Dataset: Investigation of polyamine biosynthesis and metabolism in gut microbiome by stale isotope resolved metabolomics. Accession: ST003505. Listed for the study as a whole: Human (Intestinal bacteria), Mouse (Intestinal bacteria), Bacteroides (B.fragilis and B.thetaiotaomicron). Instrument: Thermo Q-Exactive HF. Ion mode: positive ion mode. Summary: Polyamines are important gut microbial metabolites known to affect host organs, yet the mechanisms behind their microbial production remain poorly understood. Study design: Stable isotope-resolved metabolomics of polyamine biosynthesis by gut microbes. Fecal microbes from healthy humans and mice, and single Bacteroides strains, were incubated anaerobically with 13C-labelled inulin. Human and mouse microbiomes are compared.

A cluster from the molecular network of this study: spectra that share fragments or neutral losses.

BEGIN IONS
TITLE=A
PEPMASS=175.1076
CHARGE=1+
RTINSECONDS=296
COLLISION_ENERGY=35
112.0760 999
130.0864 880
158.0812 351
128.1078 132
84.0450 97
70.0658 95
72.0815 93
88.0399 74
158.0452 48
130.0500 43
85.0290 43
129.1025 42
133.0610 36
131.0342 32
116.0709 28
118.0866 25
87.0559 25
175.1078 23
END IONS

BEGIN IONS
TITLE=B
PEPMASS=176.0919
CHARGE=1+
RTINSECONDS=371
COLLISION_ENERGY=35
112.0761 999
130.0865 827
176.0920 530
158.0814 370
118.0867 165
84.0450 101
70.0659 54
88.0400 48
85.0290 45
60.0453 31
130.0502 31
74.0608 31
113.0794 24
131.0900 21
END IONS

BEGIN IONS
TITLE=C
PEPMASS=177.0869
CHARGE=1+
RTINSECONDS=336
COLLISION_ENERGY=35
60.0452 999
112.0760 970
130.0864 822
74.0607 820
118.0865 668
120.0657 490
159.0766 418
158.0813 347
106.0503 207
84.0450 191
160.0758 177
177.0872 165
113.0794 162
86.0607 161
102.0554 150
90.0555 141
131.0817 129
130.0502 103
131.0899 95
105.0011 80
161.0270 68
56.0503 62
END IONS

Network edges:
B = A +O -HN (0.9844)
C = B +N -CH (0.9950)

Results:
B: [M+H]+ of C7H13NO4; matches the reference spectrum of CCNC(CCC(=O)O)C(=O)O.
A: The ion is C7H15N2O3+. Likely class: Carboxylic acids and derivatives.
C: C6H13N2O4+; most likely C6H12N2O4 as [M+H]+. No structure assigned. Likely class: Carboxylic acids and derivatives.
